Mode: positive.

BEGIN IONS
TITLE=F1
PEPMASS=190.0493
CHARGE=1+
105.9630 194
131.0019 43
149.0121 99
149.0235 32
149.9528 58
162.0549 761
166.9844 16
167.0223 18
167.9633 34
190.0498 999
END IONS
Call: Ion C10H8NO3+, likely [M+H]+ of C10H7NO3; structure open. Retention time: 170 s.
Annotated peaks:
- m/z 149.0235 C8H5O3+ (loss of C2H3N)
- m/z 162.0549 C9H8NO2+ (loss of CO)
- m/z 190.0498 precursor
Structure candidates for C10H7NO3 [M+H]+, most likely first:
- Kynurenic acid, O=C(O)c1cc(=O)c2ccccc2[nH]1 (0.30)
- 8-hydroxy-2-quinolinecarboxylic acid, O=C(O)c1ccc2cccc(O)c2n1 (0.07)
- something else (0.63)

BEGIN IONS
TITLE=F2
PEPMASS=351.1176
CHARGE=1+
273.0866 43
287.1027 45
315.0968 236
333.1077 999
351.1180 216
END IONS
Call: Composition C16H19N2O7+; not identified further. Retention time: 171 s.
Annotated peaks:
- m/z 273.0866 C14H13N2O4+ (loss of C2H6O3)
- m/z 287.1027 C15H15N2O4+ (loss of CH2O2 + H2O)
- m/z 315.0968 C16H15N2O5+ (loss of 2 H2O)
- m/z 333.1077 C16H17N2O6+ (loss of H2O)
- m/z 351.1180 precursor

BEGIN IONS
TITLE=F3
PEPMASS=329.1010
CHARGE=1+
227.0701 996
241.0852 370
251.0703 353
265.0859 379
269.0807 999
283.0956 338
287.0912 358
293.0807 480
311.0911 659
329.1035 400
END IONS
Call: Composition C18H17O6+; not identified further. Retention time: 171 s.
Annotated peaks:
- m/z 227.0701 C14H11O3+ (loss of C4H6O3)
- m/z 241.0852 C15H13O3+ (loss of C3H4O3)
- m/z 251.0703 C16H11O3+ (loss of C2H6O3)
- m/z 265.0859 C17H13O3+ (loss of CH2O2 + H2O)
- m/z 269.0807 C16H13O4+ (loss of C2H4O2)
- m/z 283.0956 C17H15O4+ (loss of CH2O2)
- m/z 287.0912 C16H15O5+ (loss of C2H2O)
- m/z 293.0807 C18H13O4+ (loss of 2 H2O)
- m/z 311.0911 C18H15O5+ (loss of H2O)
- m/z 329.1035 precursor

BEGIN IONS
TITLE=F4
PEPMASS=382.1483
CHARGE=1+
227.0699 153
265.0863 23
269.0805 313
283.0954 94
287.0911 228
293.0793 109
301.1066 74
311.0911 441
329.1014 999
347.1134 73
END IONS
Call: Ion C18H24NO8+, likely [M+NH4]+ of C18H20O8; structure open. Retention time: 171 s.
Annotated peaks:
- m/z 269.0805 C16H13O4+ (loss of C2H11NO4)
- m/z 283.0954 C17H15O4+ (loss of CH9NO4)
- m/z 287.0911 C16H15O5+ (loss of C2H9NO3)
- m/z 301.1066 C17H17O5+ (loss of CH7NO3)
- m/z 311.0911 C18H15O5+ (loss of H9NO3)
- m/z 329.1014 C18H17O6+ (loss of 2 H2O + NH3)
- m/z 347.1134 C18H19O7+ (loss of H2O + NH3)

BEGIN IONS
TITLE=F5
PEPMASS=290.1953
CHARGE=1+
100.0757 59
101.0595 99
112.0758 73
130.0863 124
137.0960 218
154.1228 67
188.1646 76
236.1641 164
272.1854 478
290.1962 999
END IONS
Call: Ion C14H28NO5+, likely [M+H]+ of C14H27NO5; structure open. Retention time: 171 s.
Annotated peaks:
- m/z 100.0757 C5H10NO+ (loss of C9H18O4)
- m/z 101.0595 C5H9O2+ (loss of C9H19NO3)
- m/z 112.0758 C6H10NO+ (loss of C8H18O4)
- m/z 130.0863 C6H12NO2+ (loss of C8H16O3)
- m/z 137.0960 C9H13O+ (loss of C5H15NO4)
- m/z 154.1228 C9H16NO+ (loss of C5H12O4)
- m/z 188.1646 C10H22NO2+ (loss of C4H6O3)
- m/z 236.1641 C14H22NO2+ (loss of 3 H2O)
- m/z 272.1854 C14H26NO4+ (loss of H2O)
- m/z 290.1962 precursor

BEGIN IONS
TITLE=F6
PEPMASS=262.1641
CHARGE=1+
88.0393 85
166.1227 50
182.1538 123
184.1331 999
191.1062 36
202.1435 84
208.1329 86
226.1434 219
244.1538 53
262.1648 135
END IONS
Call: Ion C12H24NO5+, likely [M+H]+ of C12H23NO5; structure open. Retention time: 173 s.
Annotated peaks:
- m/z 88.0393 C3H6NO2+ (loss of C9H18O3)
- m/z 166.1227 C10H16NO+ (loss of C2H8O4)
- m/z 182.1538 C11H20NO+ (loss of CH4O4)
- m/z 184.1331 C10H18NO2+ (loss of C2H6O3)
- m/z 202.1435 C10H20NO3+ (loss of C2H4O2)
- m/z 208.1329 C12H18NO2+ (loss of 3 H2O)
- m/z 226.1434 C12H20NO3+ (loss of 2 H2O)
- m/z 244.1538 C12H22NO4+ (loss of H2O)
- m/z 262.1648 precursor

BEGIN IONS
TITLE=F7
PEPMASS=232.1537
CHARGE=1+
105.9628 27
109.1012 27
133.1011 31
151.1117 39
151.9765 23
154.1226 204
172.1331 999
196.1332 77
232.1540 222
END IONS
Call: Composition C11H22NO4+; not identified further. Retention time: 173 s.
Annotated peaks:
- m/z 154.1226 C9H16NO+ (loss of C2H6O3)
- m/z 172.1331 C9H18NO2+ (loss of C2H4O2)
- m/z 196.1332 C11H18NO2+ (loss of 2 H2O)
- m/z 232.1540 precursor

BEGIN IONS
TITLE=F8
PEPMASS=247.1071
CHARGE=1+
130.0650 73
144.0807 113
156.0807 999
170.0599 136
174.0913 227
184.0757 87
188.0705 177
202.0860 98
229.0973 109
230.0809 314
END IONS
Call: Ion C13H15N2O3+, likely [M+H]+ of C13H14N2O3; structure open. Retention time: 174 s.
Annotated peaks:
- m/z 130.0650 C9H8N+ (loss of C4H7NO3)
- m/z 144.0807 C10H10N+ (loss of C3H5NO3)
- m/z 156.0807 C11H10N+ (loss of C2H5NO3)
- m/z 170.0599 C11H8NO+ (loss of C2H7NO2)
- m/z 174.0913 C11H12NO+ (loss of C2H3NO2)
- m/z 184.0757 C12H10NO+ (loss of CH5NO2)
- m/z 188.0705 C11H10NO2+ (loss of C2H5NO)
- m/z 202.0860 C12H12NO2+ (loss of CH3NO)
- m/z 229.0973 C13H13N2O2+ (loss of H2O)
- m/z 230.0809 C13H12NO3+ (loss of NH3)
Structure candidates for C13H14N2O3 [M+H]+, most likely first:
- O=C(O)C1Cc2c([nH]c3ccccc23)C(CO)N1 (0.43)
- 2-amino-5-(1H-indol-3-yl)-4-oxopentanoic acid, NC(CC(=O)Cc1c[nH]c2ccccc12)C(=O)O (0.04)
- something else (0.53)

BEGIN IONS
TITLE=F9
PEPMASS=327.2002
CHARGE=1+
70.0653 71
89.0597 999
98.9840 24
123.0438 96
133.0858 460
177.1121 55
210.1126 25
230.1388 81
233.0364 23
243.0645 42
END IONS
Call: [M+H]+ of C14H30O8: heptaethylene glycol, OCCOCCOCCOCCOCCOCCOCCO. Likely class: Organooxygen compounds. Retention time: 174 s.
Annotated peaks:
- m/z 89.0597 C4H9O2+ (piece *CCOCCO)
- m/z 123.0438 C7H7O2+
- m/z 133.0858 C6H13O3+ (piece *CCOCCOCCO)
- m/z 177.1121 C8H17O4+ (piece *CCOCCOCCOCCO)
Structure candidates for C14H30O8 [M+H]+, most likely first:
- heptaethylene glycol, OCCOCCOCCOCCOCCOCCOCCO (0.95)
- something else (0.05)

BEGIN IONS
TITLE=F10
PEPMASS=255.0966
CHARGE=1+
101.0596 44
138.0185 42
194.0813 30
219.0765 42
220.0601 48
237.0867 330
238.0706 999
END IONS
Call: Composition C11H15N2O5+; not identified further. Retention time: 177 s.
Annotated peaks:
- m/z 101.0596 C5H9O2+ (loss of C6H6N2O3)
- m/z 138.0185 C6H4NO3+ (loss of C5H11NO2)
- m/z 219.0765 C11H11N2O3+ (loss of 2 H2O)
- m/z 220.0601 C11H10NO4+ (loss of H2O + NH3)
- m/z 237.0867 C11H13N2O4+ (loss of H2O)
- m/z 238.0706 C11H12NO5+ (loss of NH3)

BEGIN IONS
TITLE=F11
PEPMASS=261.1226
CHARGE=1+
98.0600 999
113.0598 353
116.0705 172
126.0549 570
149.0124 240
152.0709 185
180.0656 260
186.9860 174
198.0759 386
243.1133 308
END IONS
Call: Composition C14H17N2O3+; not identified further. Retention time: 179 s.
Annotated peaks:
- m/z 98.0600 C5H8NO+ (loss of C9H9NO2)
- m/z 113.0598 C6H9O2+ (loss of C8H8N2O)
- m/z 116.0705 C5H10NO2+ (loss of C9H7NO)
- m/z 126.0549 C6H8NO2+ (loss of C8H9NO)
- m/z 152.0709 C8H10NO2+ (loss of C6H7NO)
- m/z 180.0656 C9H10NO3+ (loss of C5H7N)
- m/z 243.1133 C14H15N2O2+ (loss of H2O)

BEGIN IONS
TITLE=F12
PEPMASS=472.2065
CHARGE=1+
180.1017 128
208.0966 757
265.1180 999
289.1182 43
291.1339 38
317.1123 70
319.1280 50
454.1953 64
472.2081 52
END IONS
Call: Composition C24H30N3O7+; not identified further. Retention time: 180 s.
Annotated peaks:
- m/z 180.1017 C10H14NO2+
- m/z 208.0966 C11H14NO3+
- m/z 265.1180 C13H17N2O4+
- m/z 289.1182 C15H17N2O4+ (loss of C9H13NO3)
- m/z 317.1123 C16H17N2O5+ (loss of C8H13NO2)
- m/z 319.1280 C16H19N2O5+ (loss of C8H11NO2)
- m/z 472.2081 precursor

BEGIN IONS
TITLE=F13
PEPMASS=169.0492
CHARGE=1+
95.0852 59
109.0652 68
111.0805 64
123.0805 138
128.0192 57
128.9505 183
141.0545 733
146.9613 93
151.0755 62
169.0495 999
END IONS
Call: Ion C8H9O4+, likely [M+H]+ of C8H8O4; structure open. Retention time: 180 s.
Annotated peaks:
- m/z 141.0545 C7H9O3+ (loss of CO)
- m/z 169.0495 precursor
Structure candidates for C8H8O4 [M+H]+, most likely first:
- 2,6-Dimethoxyquinone, COC1=CC(=O)C=C(OC)C1=O (0.07)
- Citreopyrone C, COc1cc(=O)oc(C=O)c1C (0.06)
- 3-methoxy-6-methylcyclohex-5-ene-1,2,4-trione, COC1C(=O)C=C(C)C(=O)C1=O (0.05)
- something else (0.82)

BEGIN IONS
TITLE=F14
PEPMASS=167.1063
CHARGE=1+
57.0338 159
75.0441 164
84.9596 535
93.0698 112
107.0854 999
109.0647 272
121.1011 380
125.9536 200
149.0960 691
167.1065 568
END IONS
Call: Composition C10H15O2+; not identified further. Retention time: 185 s.
Annotated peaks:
- m/z 57.0338 C3H5O+ (loss of C7H10O)
- m/z 75.0441 C3H7O2+ (loss of C7H8)
- m/z 93.0698 C7H9+ (loss of C3H6O2)
- m/z 107.0854 C8H11+ (loss of C2H4O2)
- m/z 109.0647 C7H9O+ (loss of C3H6O)
- m/z 121.1011 C9H13+ (loss of CH2O2)
- m/z 149.0960 C10H13O+ (loss of H2O)
- m/z 167.1065 precursor

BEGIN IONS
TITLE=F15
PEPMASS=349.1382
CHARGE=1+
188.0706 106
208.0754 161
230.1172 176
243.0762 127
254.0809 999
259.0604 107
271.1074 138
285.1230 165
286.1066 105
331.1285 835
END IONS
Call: Ion C17H21N2O6+, likely [M+H]+ of C17H20N2O6; structure open. Retention time: 186 s.
Annotated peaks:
- m/z 188.0706 C11H10NO2+ (loss of C6H11NO4)
- m/z 208.0754 C14H10NO+ (loss of C3H11NO5)
- m/z 230.1172 C14H16NO2+ (loss of C3H5NO4)
- m/z 243.0762 C13H11N2O3+ (loss of C4H10O3)
- m/z 254.0809 C15H12NO3+ (loss of C2H9NO3)
- m/z 259.0604 C14H11O5+ (loss of C3H10N2O)
- m/z 271.1074 C15H15N2O3+ (loss of C2H6O3)
- m/z 285.1230 C16H17N2O3+ (loss of CH2O2 + H2O)
- m/z 286.1066 C16H16NO4+ (loss of CH5NO2)
- m/z 331.1285 C17H19N2O5+ (loss of H2O)

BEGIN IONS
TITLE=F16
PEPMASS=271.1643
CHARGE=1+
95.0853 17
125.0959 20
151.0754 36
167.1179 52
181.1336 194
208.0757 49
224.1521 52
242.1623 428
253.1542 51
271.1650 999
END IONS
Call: Tentative composition C13H23N2O4+. Retention time: 187 s.
Annotated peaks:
- m/z 125.0959 C8H13O+ (loss of C5H10N2O3)
- m/z 151.0754 C9H11O2+ (loss of C4H12N2O2)
- m/z 167.1179 C9H15N2O+ (loss of C4H8O3)
- m/z 181.1336 C10H17N2O+ (loss of C3H6O3)
- m/z 224.1521 C12H20N2O2+•
- m/z 253.1542 C13H21N2O3+ (loss of H2O)
- m/z 271.1650 precursor
Structure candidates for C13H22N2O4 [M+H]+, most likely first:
- CC12CN3CC(C)(CN(C1)C3C(O)C(O)CO)C2=O (in silico) (0.15)
- something else (0.85)

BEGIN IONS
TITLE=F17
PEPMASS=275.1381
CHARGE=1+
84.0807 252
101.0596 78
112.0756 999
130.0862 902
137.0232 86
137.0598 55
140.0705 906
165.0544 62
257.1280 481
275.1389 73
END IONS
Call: Ion C15H19N2O3+, likely [M+H]+ of C15H18N2O3; structure open. Retention time: 187 s.
Annotated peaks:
- m/z 84.0807 C5H10N+ (loss of C10H9NO3)
- m/z 101.0596 C5H9O2+ (loss of C10H10N2O)
- m/z 112.0756 C6H10NO+ (loss of C9H9NO2)
- m/z 130.0862 C6H12NO2+ (loss of C9H7NO)
- m/z 137.0232 C7H5O3+ (loss of C8H14N2)
- m/z 137.0598 C8H9O2+ (loss of C7H10N2O)
- m/z 140.0705 C7H10NO2+ (loss of C8H9NO)
- m/z 165.0544 C9H9O3+ (loss of C6H10N2)
- m/z 257.1280 C15H17N2O2+ (loss of H2O)
- m/z 275.1389 precursor
Structure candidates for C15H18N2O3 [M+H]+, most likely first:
- O=C(O)CCCCNCC(=O)c1c[nH]c2ccccc12 (in silico) (0.10)
- something else (0.90)

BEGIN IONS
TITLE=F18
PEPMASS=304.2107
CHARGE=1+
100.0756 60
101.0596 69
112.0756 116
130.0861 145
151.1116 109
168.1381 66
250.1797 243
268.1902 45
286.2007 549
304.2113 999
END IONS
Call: Ion C15H30NO5+, likely [M+H]+ of C15H29NO5; structure open. Retention time: 188 s.
Annotated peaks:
- m/z 100.0756 C5H10NO+
- m/z 101.0596 C5H9O2+
- m/z 112.0756 C6H10NO+ (loss of C9H20O4)
- m/z 130.0861 C6H12NO2+ (loss of C9H18O3)
- m/z 151.1116 C10H15O+ (loss of C5H15NO4)
- m/z 168.1381 C10H18NO+ (loss of C5H12O4)
- m/z 250.1797 C15H24NO2+ (loss of 3 H2O)
- m/z 268.1902 C15H26NO3+ (loss of 2 H2O)
- m/z 286.2007 C15H28NO4+ (loss of H2O)
- m/z 304.2113 precursor

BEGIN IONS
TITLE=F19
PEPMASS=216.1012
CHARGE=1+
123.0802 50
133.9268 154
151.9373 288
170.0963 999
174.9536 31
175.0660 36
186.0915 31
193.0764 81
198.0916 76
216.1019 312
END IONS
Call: Ion C13H14NO2+, likely [M+H]+ of C13H13NO2; structure open. Retention time: 188 s.
Annotated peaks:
- m/z 123.0802 C8H11O+ (loss of C5H3NO)
- m/z 170.0963 C12H12N+ (loss of CH2O2)
- m/z 198.0916 C13H12NO+ (loss of H2O)
- m/z 216.1019 precursor

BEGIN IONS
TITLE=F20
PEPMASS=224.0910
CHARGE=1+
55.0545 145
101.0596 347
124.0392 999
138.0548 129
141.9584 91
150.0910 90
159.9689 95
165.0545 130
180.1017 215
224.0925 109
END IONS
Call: Ion C11H14NO4+, likely [M]+ of C11H14NO4; structure open. Retention time: 190 s.
Annotated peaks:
- m/z 55.0545 C4H7+ (loss of C7H7NO4)
- m/z 101.0596 C5H9O2+ (loss of C6H5NO2)
- m/z 124.0392 C6H6NO2+ (loss of C5H8O2)
- m/z 138.0548 C7H8NO2+ (loss of C4H6O2)
- m/z 150.0910 C9H12NO+ (loss of C2H2O3)
- m/z 165.0545 C9H9O3+ (loss of C2H5NO)
- m/z 180.1017 C10H14NO2+ (loss of CO2)
- m/z 224.0925 precursor
Structure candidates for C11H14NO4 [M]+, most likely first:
- O=C(O)CCCC[n+]1cccc(C(=O)O)c1 (in silico) (0.15)
- something else (0.85)

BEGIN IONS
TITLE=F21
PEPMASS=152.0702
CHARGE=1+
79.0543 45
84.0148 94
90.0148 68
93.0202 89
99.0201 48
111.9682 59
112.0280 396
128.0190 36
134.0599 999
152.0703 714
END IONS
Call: Composition C8H10NO2+; not identified further. Possibly formed in the source. Retention time: 190 s.
Annotated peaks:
- m/z 79.0543 C6H7+ (loss of C2H3NO2)
- m/z 134.0599 C8H8NO+ (loss of H2O)
- m/z 152.0703 precursor

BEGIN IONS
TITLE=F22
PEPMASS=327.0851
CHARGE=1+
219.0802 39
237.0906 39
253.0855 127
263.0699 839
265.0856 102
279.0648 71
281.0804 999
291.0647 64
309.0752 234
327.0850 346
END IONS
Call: Ion C18H15O6+, likely [M+H]+ of C18H14O6; structure open. Retention time: 191 s.
Annotated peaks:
- m/z 253.0855 C16H13O3+ (loss of C2H2O3)
- m/z 263.0699 C17H11O3+ (loss of CH2O2 + H2O)
- m/z 265.0856 C17H13O3+ (loss of CH2O3)
- m/z 279.0648 C17H11O4+ (loss of CH4O2)
- m/z 281.0804 C17H13O4+ (loss of CH2O2)
- m/z 291.0647 C18H11O4+ (loss of 2 H2O)
- m/z 309.0752 C18H13O5+ (loss of H2O)
- m/z 327.0850 precursor

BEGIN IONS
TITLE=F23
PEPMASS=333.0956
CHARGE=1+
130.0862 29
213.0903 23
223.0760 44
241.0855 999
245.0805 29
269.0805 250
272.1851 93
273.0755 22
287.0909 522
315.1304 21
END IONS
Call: Ion C17H17O7+, likely [M+H]+ of C17H16O7; structure open. Retention time: 191 s.
Annotated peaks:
- m/z 223.0760 C15H11O2+ (loss of C2H6O5)
- m/z 241.0855 C15H13O3+ (loss of C2H4O4)
- m/z 269.0805 C16H13O4+ (loss of CH2O2 + H2O)
- m/z 287.0909 C16H15O5+ (loss of CH2O2)

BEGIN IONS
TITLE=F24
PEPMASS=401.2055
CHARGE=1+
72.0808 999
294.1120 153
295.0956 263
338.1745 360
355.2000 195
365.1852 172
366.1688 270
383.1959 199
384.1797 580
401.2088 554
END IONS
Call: Ion C22H29N2O5+, likely [M+H]+ of C22H28N2O5; structure open. Retention time: 191 s.
Annotated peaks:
- m/z 72.0808 C4H10N+
- m/z 338.1745 C21H24NO3+ (loss of CH5NO2)
- m/z 365.1852 C22H25N2O3+ (loss of 2 H2O)
- m/z 366.1688 C22H24NO4+ (loss of H2O + NH3)
- m/z 383.1959 C22H27N2O4+ (loss of H2O)
- m/z 384.1797 C22H26NO5+ (loss of NH3)
- m/z 401.2088 precursor

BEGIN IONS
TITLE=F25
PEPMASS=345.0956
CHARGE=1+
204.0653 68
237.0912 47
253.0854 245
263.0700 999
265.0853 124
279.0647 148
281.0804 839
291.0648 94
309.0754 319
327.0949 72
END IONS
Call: Ion C18H17O7+, likely [M+H]+ of C18H16O7; structure open. Retention time: 191 s.
Annotated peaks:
- m/z 237.0912 C16H13O2+ (loss of C2H4O5)
- m/z 253.0854 C16H13O3+ (loss of C2H4O4)
- m/z 263.0700 C17H11O3+ (loss of CH6O4)
- m/z 265.0853 C17H13O3+ (loss of CH4O4)
- m/z 279.0647 C17H11O4+ (loss of CH6O3)
- m/z 281.0804 C17H13O4+ (loss of CH2O2 + H2O)
- m/z 291.0648 C18H11O4+ (loss of 3 H2O)
- m/z 309.0754 C18H13O5+ (loss of 2 H2O)

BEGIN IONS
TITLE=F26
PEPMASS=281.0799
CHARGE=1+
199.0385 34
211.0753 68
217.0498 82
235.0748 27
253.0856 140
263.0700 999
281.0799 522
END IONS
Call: Composition C17H13O4+; not identified further. Retention time: 191 s.
Annotated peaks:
- m/z 211.0753 C14H11O2+ (loss of C3H2O2)
- m/z 217.0498 C12H9O4+ (loss of C5H4)
- m/z 253.0856 C16H13O3+ (loss of CO)
- m/z 263.0700 C17H11O3+ (loss of H2O)
- m/z 281.0799 precursor

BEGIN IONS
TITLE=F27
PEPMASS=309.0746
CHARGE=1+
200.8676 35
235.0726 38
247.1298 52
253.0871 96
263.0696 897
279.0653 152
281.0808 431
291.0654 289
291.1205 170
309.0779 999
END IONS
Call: Composition C18H13O5+; not identified further. Retention time: 192 s.
Annotated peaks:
- m/z 263.0696 C17H11O3+ (loss of CH2O2)
- m/z 279.0653 C17H11O4+ (loss of CH2O)
- m/z 281.0808 C17H13O4+ (loss of CO)
- m/z 291.0654 C18H11O4+ (loss of H2O)
- m/z 309.0779 precursor

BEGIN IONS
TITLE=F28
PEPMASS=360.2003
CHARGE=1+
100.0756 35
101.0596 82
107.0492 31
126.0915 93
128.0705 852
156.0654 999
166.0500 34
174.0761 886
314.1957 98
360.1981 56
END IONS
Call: Composition C17H30NO7+; not identified further. Likely class: Carboxylic acids and derivatives. Retention time: 192 s.
Annotated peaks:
- m/z 101.0596 C5H9O2+
- m/z 126.0915 C7H12NO+
- m/z 128.0705 C6H10NO2+
- m/z 156.0654 C7H10NO3+
- m/z 174.0761 C7H12NO4+ (loss of C10H18O3)
- m/z 314.1957 C16H28NO5+ (loss of CH2O2)
- m/z 360.1981 precursor

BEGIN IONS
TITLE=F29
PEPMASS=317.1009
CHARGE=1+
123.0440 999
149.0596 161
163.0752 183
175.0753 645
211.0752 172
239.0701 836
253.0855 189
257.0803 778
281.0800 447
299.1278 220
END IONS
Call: Ion C17H17O6+, likely [M+H]+ of C17H16O6; structure open. Retention time: 196 s.
Annotated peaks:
- m/z 123.0440 C7H7O2+ (loss of C10H10O4)
- m/z 149.0596 C9H9O2+ (loss of C8H8O4)
- m/z 163.0752 C10H11O2+ (loss of C7H6O4)
- m/z 175.0753 C11H11O2+ (loss of C6H6O4)
- m/z 211.0752 C14H11O2+ (loss of C3H6O4)
- m/z 239.0701 C15H11O3+ (loss of C2H6O3)
- m/z 253.0855 C16H13O3+ (loss of CH2O2 + H2O)
- m/z 257.0803 C15H13O4+ (loss of C2H4O2)
- m/z 281.0800 C17H13O4+ (loss of 2 H2O)

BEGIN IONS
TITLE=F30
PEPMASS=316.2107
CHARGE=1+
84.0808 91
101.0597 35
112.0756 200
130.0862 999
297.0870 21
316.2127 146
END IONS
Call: Ion C16H30NO5+, likely [M+H]+ of C16H29NO5; structure open. Retention time: 198 s.
Annotated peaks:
- m/z 84.0808 C5H10N+
- m/z 112.0756 C6H10NO+
- m/z 130.0862 C6H12NO2+ (loss of C10H18O3)
- m/z 316.2127 precursor

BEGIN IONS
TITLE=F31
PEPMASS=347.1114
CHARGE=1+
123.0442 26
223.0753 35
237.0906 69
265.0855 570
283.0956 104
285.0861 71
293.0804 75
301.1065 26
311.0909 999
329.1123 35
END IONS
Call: Ion C18H19O7+, likely [M+H]+ of C18H18O7; structure open. Retention time: 200 s.
Annotated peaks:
- m/z 237.0906 C16H13O2+ (loss of C2H6O5)
- m/z 265.0855 C17H13O3+ (loss of CH6O4)
- m/z 283.0956 C17H15O4+ (loss of CH2O2 + H2O)
- m/z 293.0804 C18H13O4+ (loss of 3 H2O)
- m/z 311.0909 C18H15O5+ (loss of 2 H2O)
Structure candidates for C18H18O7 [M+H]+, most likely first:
- Icacenone, O=C1CC2C(CC3OC(=O)C4C3C23COC4(O)C(O)C3)c2occc21 (0.10)
- O=C1OCC(C(O)c2ccc(O)c(O)c2)C1Cc1ccc(O)c(O)c1 (0.06)
- O=C(O)CCCC1=C(CCCC(=O)O)C(=O)c2c(O)cccc2C1=O (0.03)
- something else (0.81)

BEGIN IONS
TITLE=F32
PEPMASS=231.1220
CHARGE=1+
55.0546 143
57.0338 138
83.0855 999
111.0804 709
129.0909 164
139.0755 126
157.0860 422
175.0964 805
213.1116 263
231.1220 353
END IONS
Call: Composition C11H19O5+; not identified further. Retention time: 200 s.
Annotated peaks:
- m/z 55.0546 C4H7+ (loss of C7H12O5)
- m/z 57.0338 C3H5O+ (loss of C8H14O4)
- m/z 83.0855 C6H11+ (loss of C5H8O5)
- m/z 111.0804 C7H11O+ (loss of C4H8O4)
- m/z 129.0909 C7H13O2+ (loss of C4H6O3)
- m/z 139.0755 C8H11O2+ (loss of C3H8O3)
- m/z 157.0860 C8H13O3+ (loss of C3H6O2)
- m/z 175.0964 C8H15O4+ (loss of C3H4O)
- m/z 213.1116 C11H17O4+ (loss of H2O)
- m/z 231.1220 precursor
Structure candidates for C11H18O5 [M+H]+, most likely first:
- 8-(oxiran-2-ylmethoxy)-8-oxooctanoic acid, O=C(O)CCCCCCC(=O)OCC1CO1 (0.24)
- O=C1CCCCCCC(=O)OC(CO)CO1 (in silico) (0.03)
- something else (0.73)

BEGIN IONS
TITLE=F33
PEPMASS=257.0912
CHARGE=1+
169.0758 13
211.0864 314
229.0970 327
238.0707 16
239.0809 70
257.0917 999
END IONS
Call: Ion C14H13N2O3+, likely [M+H]+ of C14H12N2O3; structure open. Retention time: 201 s.
Annotated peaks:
- m/z 211.0864 C13H11N2O+ (loss of CH2O2)
- m/z 229.0970 C13H13N2O2+ (loss of CO)
- m/z 239.0809 C14H11N2O2+ (loss of H2O)
- m/z 257.0917 precursor

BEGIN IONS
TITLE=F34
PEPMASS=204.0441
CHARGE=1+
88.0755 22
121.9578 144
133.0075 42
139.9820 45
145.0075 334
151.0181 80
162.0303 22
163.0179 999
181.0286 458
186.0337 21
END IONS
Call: Composition C14H6NO+; not identified further. Possibly formed in the source. Retention time: 201 s.

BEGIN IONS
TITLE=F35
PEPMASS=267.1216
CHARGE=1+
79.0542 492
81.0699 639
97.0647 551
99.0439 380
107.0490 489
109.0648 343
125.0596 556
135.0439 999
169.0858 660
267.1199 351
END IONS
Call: Composition C14H19O5+; not identified further. Retention time: 203 s.
Annotated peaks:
- m/z 79.0542 C6H7+ (loss of C8H12O5)
- m/z 81.0699 C6H9+ (loss of C8H10O5)
- m/z 97.0647 C6H9O+ (loss of C8H10O4)
- m/z 99.0439 C5H7O2+ (loss of C9H12O3)
- m/z 107.0490 C7H7O+ (loss of C7H12O4)
- m/z 109.0648 C7H9O+ (loss of C7H10O4)
- m/z 125.0596 C7H9O2+ (loss of C7H10O3)
- m/z 135.0439 C8H7O2+ (loss of C6H12O3)
- m/z 169.0858 C9H13O3+ (loss of C5H6O2)
- m/z 267.1199 precursor

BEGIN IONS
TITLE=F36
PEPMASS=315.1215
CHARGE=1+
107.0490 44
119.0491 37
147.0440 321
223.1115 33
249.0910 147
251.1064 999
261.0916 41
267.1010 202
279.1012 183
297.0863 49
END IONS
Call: Ion C18H19O5+, likely [M+H]+ of C18H18O5; structure open. Retention time: 206 s.
Annotated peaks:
- m/z 107.0490 C7H7O+
- m/z 147.0440 C9H7O2+ (loss of C9H12O3)
- m/z 249.0910 C17H13O2+ (loss of CH6O3)
- m/z 251.1064 C17H15O2+ (loss of CH2O2 + H2O)
- m/z 261.0916 C18H13O2+ (loss of 3 H2O)
- m/z 267.1010 C17H15O3+ (loss of CH4O2)
- m/z 279.1012 C18H15O3+ (loss of 2 H2O)

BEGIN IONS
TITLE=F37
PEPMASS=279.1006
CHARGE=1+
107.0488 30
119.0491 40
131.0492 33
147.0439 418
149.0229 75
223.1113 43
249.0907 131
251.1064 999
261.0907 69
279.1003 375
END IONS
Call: Composition C18H15O3+; not identified further. Retention time: 207 s.
Annotated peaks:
- m/z 119.0491 C8H7O+ (loss of C10H8O2)
- m/z 147.0439 C9H7O2+ (loss of C9H8O)
- m/z 149.0229 C8H5O3+ (loss of C10H10)
- m/z 223.1113 C16H15O+ (loss of C2O2)
- m/z 249.0907 C17H13O2+ (loss of CH2O)
- m/z 251.1064 C17H15O2+ (loss of CO)
- m/z 261.0907 C18H13O2+ (loss of H2O)
- m/z 279.1003 precursor

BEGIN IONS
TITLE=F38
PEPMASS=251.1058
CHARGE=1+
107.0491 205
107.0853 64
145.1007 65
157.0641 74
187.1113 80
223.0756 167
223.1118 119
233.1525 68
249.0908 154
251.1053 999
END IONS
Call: Composition C17H15O2+; not identified further. Retention time: 207 s.
Annotated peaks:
- m/z 107.0491 C7H7O+ (loss of C10H8O)
- m/z 157.0641 C11H9O+ (loss of C6H6O)
- m/z 223.0756 C15H11O2+ (loss of C2H4)
- m/z 223.1118 C16H15O+ (loss of CO)
- m/z 251.1053 precursor

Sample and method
Source: Ceratotherium simum
Mass spectrometer: Q Exactive
Extract: 50% methanol
Method: LC-MS/MS, Q Exactive, DDA
Material: feces
Dataset: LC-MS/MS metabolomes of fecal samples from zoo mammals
Tags: Feces
